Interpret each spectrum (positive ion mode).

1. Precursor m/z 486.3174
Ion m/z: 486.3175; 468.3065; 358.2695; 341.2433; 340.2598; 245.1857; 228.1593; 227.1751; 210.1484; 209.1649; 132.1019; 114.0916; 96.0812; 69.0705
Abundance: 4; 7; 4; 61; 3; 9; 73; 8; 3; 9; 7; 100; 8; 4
ann: C24H44N3O7+ precursor; -; -; C18H33N2O4+; -; C12H25N2O3+; C12H22NO3+; C12H23N2O2+; -; C12H21N2O+; C6H14NO2+; C6H12NO+; C6H10N+; -
Assignment: Composition C24H44N3O7+; not identified further. Possibly formed in the source. RT = 257 s

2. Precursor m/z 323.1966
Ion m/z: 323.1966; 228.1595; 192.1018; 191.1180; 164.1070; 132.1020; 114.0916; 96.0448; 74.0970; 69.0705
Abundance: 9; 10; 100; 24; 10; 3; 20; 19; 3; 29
ann: C17H27N2O4+ precursor; C12H22NO3+ loss of C5H5NO; C11H14NO2+; C11H15N2O+; C10H14NO+; -; C6H12NO+; C5H6NO+; -; C5H9+
Assignment: Likely formula C17H26N2O4 ([M+H]+, ion C17H27N2O4+). RT = 241 s

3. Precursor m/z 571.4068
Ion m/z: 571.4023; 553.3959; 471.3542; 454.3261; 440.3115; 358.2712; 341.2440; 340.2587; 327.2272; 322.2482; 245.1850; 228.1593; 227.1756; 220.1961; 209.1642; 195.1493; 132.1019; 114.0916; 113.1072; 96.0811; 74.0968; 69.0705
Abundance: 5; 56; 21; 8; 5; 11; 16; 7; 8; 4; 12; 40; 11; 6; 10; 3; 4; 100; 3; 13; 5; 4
ann: C29H55N4O7+ precursor; C29H53N4O6+ loss of H2O; C24H47N4O5+; -; -; C18H36N3O4+; C18H33N2O4+; -; -; -; -; C12H22NO3+; C12H23N2O2+; -; -; -; -; C6H12NO+; -; C6H10N+; C4H12N+; C5H9+
Assignment: Likely formula C29H54N4O7 ([M+H]+, ion C29H55N4O7+). RT = 261 s.
Candidates for C29H54N4O7 [M+H]+, with the chance of each: CC(C)(C)OC(=O)NCCCCCC(=O)NCCCCCC(=O)NCCCCCC(=O)NCCCCCC(=O)O (0.43); none of these (0.57)

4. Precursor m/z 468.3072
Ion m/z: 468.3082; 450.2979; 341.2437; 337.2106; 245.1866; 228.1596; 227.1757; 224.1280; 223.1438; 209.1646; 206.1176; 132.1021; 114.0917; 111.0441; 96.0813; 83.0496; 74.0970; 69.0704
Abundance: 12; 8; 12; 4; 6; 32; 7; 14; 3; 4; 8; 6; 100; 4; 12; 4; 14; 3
ann: C24H42N3O6+ precursor; C24H40N3O5+ loss of H2O; C18H33N2O4+; -; C12H25N2O3+; C12H22NO3+; C12H23N2O2+; C12H18NO3+; -; -; C12H16NO2+; C6H14NO2+; C6H12NO+; -; C6H10N+; -; C4H12N+; -
Assignment: Composition C24H42N3O6+; not identified further. Possibly formed in the source. RT = 277 s

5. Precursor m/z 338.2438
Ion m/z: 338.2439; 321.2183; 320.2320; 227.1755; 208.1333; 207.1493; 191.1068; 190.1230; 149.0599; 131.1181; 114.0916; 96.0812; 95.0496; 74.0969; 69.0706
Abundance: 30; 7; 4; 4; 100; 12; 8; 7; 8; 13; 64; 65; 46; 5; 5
ann: C18H32N3O3+ precursor; C18H29N2O3+ loss of NH3; -; C12H23N2O2+; C12H18NO2+; C12H19N2O+; C12H15O2+; C12H16NO+; C9H9O2+; C6H15N2O+; C6H12NO+; C6H10N+; C6H7O+; C4H12N+; C5H9+
Assignment: Composition C18H32N3O3+; not identified further. RT = 241 s

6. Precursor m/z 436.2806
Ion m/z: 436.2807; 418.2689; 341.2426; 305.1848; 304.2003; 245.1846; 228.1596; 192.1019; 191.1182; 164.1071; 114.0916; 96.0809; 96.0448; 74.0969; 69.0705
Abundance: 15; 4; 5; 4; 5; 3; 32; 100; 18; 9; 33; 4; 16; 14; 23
ann: C23H38N3O5+ precursor; -; -; -; -; -; C12H22NO3+; C11H14NO2+; C11H15N2O+; C10H14NO+; C6H12NO+; -; C5H6NO+; C4H12N+; C5H9+
Assignment: Likely formula C23H37N3O5 ([M+H]+, ion C23H38N3O5+). Likely class: Fatty Acyls. RT = 270 s

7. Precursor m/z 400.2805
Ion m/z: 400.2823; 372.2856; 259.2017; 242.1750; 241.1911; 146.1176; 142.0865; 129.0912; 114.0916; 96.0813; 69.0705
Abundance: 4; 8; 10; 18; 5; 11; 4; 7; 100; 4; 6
ann: C20H38N3O5+ precursor; C19H38N3O4+ loss of CO; C13H27N2O3+; C13H24NO3+; C13H25N2O2+; C7H16NO2+; -; C7H13O2+; C6H12NO+; C6H10N+; C5H9+
Assignment: Likely formula C20H37N3O5 ([M+H]+, ion C20H38N3O5+). RT = 279 s.
Candidates for C20H37N3O5 [M+H]+, with the chance of each: COC(=O)CCCCCNC(=O)CCCCCNC(=O)CCCCCNC=O (in silico) (0.17); none of these (0.83)

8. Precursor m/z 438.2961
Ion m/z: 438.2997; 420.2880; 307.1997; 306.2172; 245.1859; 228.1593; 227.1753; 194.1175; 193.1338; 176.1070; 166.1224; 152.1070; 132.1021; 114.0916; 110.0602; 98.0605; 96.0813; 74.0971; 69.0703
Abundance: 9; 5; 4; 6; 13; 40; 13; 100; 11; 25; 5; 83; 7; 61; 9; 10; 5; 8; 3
ann: C23H40N3O5+ precursor; C23H38N3O4+ loss of H2O; -; -; C12H25N2O3+; C12H22NO3+; C12H23N2O2+; C11H16NO2+; C11H17N2O+; C11H14NO+; C10H16NO+; C9H14NO+; C6H14NO2+; C6H12NO+; C6H8NO+; C5H8NO+; C6H10N+; C4H12N+; -
Assignment: Composition C23H40N3O5+; not identified further. RT = 246 s

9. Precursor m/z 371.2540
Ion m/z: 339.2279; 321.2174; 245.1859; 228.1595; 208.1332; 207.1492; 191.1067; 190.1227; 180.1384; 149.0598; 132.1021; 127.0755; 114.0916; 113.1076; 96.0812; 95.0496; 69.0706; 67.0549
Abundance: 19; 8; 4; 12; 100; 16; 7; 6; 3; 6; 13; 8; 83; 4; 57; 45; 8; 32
ann: C18H31N2O4+ loss of CH4O; C18H29N2O3+ loss of CH6O2; -; C12H22NO3+; C12H18NO2+; C12H19N2O+; C12H15O2+; C12H16NO+; -; C9H9O2+; C6H14NO2+; C7H11O2+; C6H12NO+; C6H13N2+; C6H10N+; C6H7O+; C5H9+; C5H7+
Assignment: Likely formula C19H34N2O5 ([M+H]+, ion C19H35N2O5+). Likely class: Fatty Acyls. RT = 283 s

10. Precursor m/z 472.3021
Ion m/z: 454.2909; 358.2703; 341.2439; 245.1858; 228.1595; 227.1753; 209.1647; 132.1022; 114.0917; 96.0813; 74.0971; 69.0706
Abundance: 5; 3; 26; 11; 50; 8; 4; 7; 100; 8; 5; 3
ann: -; -; C18H33N2O4+; C12H25N2O3+; C12H22NO3+; C12H23N2O2+; C12H21N2O+; C6H14NO2+; C6H12NO+; C6H10N+; C4H12N+; -
Assignment: Likely formula C23H41N3O7 ([M+H]+, ion C23H42N3O7+). RT = 243 s

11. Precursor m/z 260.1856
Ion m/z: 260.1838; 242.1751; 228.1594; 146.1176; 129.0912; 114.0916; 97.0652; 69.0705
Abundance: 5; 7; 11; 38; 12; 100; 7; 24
ann: C13H26NO4+ precursor; C13H24NO3+ loss of H2O; C12H22NO3+ loss of CH4O; C7H16NO2+; C7H13O2+; C6H12NO+; C6H9O+; C5H9+
Assignment: Composition C13H26NO4+; not identified further. Likely class: Fatty Acyls. RT = 247 s

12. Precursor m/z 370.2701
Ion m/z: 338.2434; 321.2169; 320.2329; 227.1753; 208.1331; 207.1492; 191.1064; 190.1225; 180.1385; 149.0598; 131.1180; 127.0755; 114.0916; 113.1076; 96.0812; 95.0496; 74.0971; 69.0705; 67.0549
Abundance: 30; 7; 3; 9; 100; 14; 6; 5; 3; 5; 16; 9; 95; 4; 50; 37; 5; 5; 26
ann: -; -; -; C12H23N2O2+; C12H18NO2+; C12H19N2O+; C12H15O2+; C12H16NO+; -; C9H9O2+; C6H15N2O+; C7H11O2+; C6H12NO+; -; C6H10N+; C6H7O+; C4H12N+; C5H9+; C5H7+
Assignment: Likely formula C19H35N3O4 ([M+H]+, ion C19H36N3O4+). RT = 241 s

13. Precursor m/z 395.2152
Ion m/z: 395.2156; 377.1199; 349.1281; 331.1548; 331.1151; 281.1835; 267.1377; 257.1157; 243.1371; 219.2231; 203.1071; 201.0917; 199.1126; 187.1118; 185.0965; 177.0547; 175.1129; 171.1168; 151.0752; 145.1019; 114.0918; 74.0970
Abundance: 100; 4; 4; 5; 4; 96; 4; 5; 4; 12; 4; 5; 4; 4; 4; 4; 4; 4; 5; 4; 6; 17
ann: C18H32N2NaO6+ precursor; -; -; -; -; C13H26N2NaO3+; -; -; C14H20NaO2+; -; C13H15O2+; C13H13O2+; C14H15O+; C13H15O+; C13H13O+; C10H9O3+; C12H15O+; C13H15+; C9H11O2+; C11H13+; C6H12NO+; C4H12N+
Assignment: Likely formula C18H32N2O6 ([M+Na]+, ion C18H32N2NaO6+). This ion alone may not settle the call. RT = 268 s

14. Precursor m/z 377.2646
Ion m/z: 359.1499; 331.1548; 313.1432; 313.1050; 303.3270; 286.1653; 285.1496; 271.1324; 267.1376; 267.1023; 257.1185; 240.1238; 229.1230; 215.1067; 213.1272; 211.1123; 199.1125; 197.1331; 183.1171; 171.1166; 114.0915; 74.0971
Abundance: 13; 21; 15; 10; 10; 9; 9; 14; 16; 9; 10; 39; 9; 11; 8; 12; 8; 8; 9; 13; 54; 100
ann: -; -; -; -; -; -; -; -; -; -; -; -; -; -; -; -; C14H15O+; C15H17+; C14H15+; C13H15+; C6H12NO+; C4H12N+
Assignment: Composition C18H37N2O6+; not identified further. This ion alone may not settle the call. RT = 286 s

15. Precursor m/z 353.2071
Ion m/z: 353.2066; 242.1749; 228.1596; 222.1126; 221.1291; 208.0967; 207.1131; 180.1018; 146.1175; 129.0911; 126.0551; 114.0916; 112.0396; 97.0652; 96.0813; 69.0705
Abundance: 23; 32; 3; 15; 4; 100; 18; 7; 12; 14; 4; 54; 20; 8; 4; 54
ann: C18H29N2O5+ precursor; C13H24NO3+; -; C12H16NO3+; -; C11H14NO3+; C11H15N2O2+; C10H14NO2+; C7H16NO2+; C7H13O2+; -; C6H12NO+; C5H6NO2+; C6H9O+; -; C5H9+
Assignment: Likely formula C18H28N2O5 ([M+H]+, ion C18H29N2O5+). RT = 263 s

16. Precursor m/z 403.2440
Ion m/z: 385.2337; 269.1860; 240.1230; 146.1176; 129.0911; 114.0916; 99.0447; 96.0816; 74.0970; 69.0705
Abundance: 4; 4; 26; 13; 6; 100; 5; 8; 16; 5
ann: C19H33N2O6+ loss of H2O; C14H25N2O3+; C12H18NO4+; C7H16NO2+; C7H13O2+; C6H12NO+; C5H7O2+; C6H10N+; C4H12N+; C5H9+
Assignment: Best ion formula, uncertain: C19H35N2O7+. This ion alone may not settle the call. RT = 261 s

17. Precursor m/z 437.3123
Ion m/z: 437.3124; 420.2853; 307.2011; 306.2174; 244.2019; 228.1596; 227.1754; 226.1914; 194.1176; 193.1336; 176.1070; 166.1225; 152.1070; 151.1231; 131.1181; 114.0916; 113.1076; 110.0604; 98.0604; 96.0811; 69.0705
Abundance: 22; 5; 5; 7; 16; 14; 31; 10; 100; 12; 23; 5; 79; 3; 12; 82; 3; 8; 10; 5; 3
ann: C23H41N4O4+ precursor; -; -; -; C12H26N3O2+; C12H22NO3+; C12H23N2O2+; C12H24N3O+; C11H16NO2+; C11H17N2O+; C11H14NO+; C10H16NO+; C9H14NO+; -; C6H15N2O+; C6H12NO+; -; C6H8NO+; C5H8NO+; C6H10N+; -
Assignment: Best ion formula, uncertain: C23H41N4O4+. RT = 256 s

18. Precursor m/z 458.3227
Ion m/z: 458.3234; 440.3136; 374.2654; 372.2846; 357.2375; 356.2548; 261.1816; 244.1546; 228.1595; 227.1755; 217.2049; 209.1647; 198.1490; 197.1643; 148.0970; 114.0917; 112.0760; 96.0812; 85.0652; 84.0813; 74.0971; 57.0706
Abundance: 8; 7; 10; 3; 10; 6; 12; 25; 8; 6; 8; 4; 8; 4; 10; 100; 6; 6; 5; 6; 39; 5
ann: C23H44N3O6+ precursor; C23H42N3O5+ loss of H2O; C18H36N3O5+ loss of C5H8O; -; -; C18H34N3O4+; C12H25N2O4+; C12H22NO4+; C12H22NO3+; C12H23N2O2+; -; -; C11H20NO2+; -; C6H14NO3+; C6H12NO+; C6H10NO+; C6H10N+; C5H9O+; C5H10N+; C4H12N+; C4H9+
Assignment: Likely formula C23H43N3O6 ([M+H]+, ion C23H44N3O6+). RT = 276 s

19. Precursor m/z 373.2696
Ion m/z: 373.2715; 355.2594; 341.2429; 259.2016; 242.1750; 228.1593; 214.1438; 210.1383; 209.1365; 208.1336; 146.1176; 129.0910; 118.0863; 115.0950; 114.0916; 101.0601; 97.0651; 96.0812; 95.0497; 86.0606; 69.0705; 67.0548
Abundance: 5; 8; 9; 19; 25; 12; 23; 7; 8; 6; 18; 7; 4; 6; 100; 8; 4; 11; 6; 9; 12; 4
ann: C19H37N2O5+ precursor; C19H35N2O4+ loss of H2O; -; C13H27N2O3+; C13H24NO3+; C12H22NO3+; C11H20NO3+; -; -; -; C7H16NO2+; C7H13O2+; -; -; C6H12NO+; C5H9O2+; C6H9O+; C6H10N+; C6H7O+; C4H8NO+; C5H9+; C5H7+
Assignment: Likely formula C19H36N2O5 ([M+H]+, ion C19H37N2O5+). RT = 282 s

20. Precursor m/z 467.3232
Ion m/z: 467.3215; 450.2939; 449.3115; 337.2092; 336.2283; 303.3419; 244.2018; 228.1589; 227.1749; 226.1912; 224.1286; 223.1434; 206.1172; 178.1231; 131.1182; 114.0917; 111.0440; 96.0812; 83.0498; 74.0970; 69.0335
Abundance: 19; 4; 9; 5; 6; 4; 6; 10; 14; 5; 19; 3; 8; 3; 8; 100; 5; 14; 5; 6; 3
ann: C24H43N4O5+ precursor; -; -; -; C18H30N3O3+; -; C12H26N3O2+; -; -; C12H24N3O+; C12H18NO3+; -; -; -; C6H15N2O+; C6H12NO+; C6H7O2+; C6H10N+; C5H7O+; C4H12N+; -
Assignment: Composition C24H43N4O5+; not identified further. RT = 239 s

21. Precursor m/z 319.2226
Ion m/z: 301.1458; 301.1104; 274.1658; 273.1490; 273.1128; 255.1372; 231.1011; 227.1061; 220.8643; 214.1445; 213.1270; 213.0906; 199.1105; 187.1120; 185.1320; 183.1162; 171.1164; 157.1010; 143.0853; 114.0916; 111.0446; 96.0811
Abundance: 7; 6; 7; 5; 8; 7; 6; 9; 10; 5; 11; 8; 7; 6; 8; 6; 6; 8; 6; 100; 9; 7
ann: -; -; C13H24NO5+ loss of C2H7N; -; -; -; -; -; -; C11H20NO3+; -; -; -; C13H15O+; C14H17+; -; C13H15+; C12H13+; C11H11+; C6H12NO+; C6H7O2+; C6H10N+
Assignment: Composition C15H31N2O5+; not identified further. This ion alone may not settle the call. RT = 246 s

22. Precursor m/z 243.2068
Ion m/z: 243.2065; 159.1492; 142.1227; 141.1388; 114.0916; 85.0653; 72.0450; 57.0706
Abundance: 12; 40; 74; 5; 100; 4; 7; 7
ann: C13H27N2O2+ precursor; C8H19N2O+ loss of C5H8O; C8H16NO+; C8H17N2+; C6H12NO+; C5H9O+; C3H6NO+; C4H9+
Assignment: Likely formula C13H26N2O2 ([M+H]+, ion C13H27N2O2+). RT = 261 s

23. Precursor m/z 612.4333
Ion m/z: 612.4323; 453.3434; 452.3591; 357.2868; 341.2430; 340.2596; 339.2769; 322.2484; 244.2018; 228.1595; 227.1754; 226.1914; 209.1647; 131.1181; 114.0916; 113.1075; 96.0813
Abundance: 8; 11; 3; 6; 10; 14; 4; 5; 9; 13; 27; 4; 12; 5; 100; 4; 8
ann: C31H58N5O7+ precursor; C24H45N4O4+; -; C18H37N4O3+; -; C18H34N3O3+; C18H35N4O2+; -; C12H26N3O2+; C12H22NO3+; C12H23N2O2+; C12H24N3O+; C12H21N2O+; C6H15N2O+; C6H12NO+; -; C6H10N+
Assignment: Likely formula C31H57N5O7 ([M+H]+, ion C31H58N5O7+). RT = 285 s.
Candidates for C31H57N5O7 [M+H]+, with the chance of each: COC(=O)CCCCC(=O)NCCCCCC(=O)NCCCCCC(=O)NCCCCCC(=O)NCCCCCC(N)=O (in silico) (0.10); none of these (0.90)

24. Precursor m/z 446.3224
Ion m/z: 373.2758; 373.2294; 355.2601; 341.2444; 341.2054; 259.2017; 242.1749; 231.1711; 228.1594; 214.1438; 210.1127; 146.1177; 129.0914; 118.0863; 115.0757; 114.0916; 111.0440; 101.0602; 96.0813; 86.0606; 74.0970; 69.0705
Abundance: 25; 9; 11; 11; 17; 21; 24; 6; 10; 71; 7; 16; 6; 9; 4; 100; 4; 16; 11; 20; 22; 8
ann: -; -; C19H35N2O4+ loss of C3H9NO2; C18H33N2O4+; -; C13H27N2O3+; C13H24NO3+; C11H23N2O3+; C12H22NO3+; C11H20NO3+; C11H16NO3+; C7H16NO2+; C7H13O2+; C5H12NO2+; C6H11O2+; C6H12NO+; C6H7O2+; C5H9O2+; C6H10N+; C4H8NO+; C4H12N+; C5H9+
Assignment: Composition C22H44N3O6+; not identified further. This ion alone may not settle the call. RT = 281 s

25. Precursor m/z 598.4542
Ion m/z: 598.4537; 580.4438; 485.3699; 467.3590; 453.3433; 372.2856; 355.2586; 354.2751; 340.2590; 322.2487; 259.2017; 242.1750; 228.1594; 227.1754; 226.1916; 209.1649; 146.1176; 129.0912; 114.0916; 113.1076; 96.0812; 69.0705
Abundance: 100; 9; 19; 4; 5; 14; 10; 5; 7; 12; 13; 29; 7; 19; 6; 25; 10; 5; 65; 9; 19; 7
ann: C31H60N5O6+ precursor; C31H58N5O5+ loss of H2O; C25H49N4O5+; C25H47N4O4+; C24H45N4O4+; C19H38N3O4+; C17H33N5O3+•; C19H36N3O3+; -; -; C13H27N2O3+; C13H24NO3+; C12H22NO3+; C12H23N2O2+; C12H24N3O+; C12H21N2O+; C7H16NO2+; C7H13O2+; C6H12NO+; C6H13N2+; C6H10N+; C5H9+
Assignment: Likely formula C31H59N5O6 ([M+H]+, ion C31H60N5O6+). RT = 238 s.
Candidates for C31H59N5O6 [M+H]+, with the chance of each: COC(=O)CCCCCNC(=O)CCCCCNC(=O)CCCCCNC(=O)CCCCCNC(=O)CCCCCN (in silico) (0.18); none of these (0.82)

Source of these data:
Source given for the study: environmental samples
Mass spectrometer: Q Exactive
Preparation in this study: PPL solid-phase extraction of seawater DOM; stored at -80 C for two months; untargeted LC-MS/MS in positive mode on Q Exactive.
Method: LC-MS/MS positive mode, Q Exactive
Setting: shipboard incubation experiment
Material: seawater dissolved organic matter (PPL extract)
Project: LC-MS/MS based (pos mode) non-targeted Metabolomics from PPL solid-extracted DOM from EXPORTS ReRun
Keywords: dom, EXPORTS, Marine Metabolomics
Accession: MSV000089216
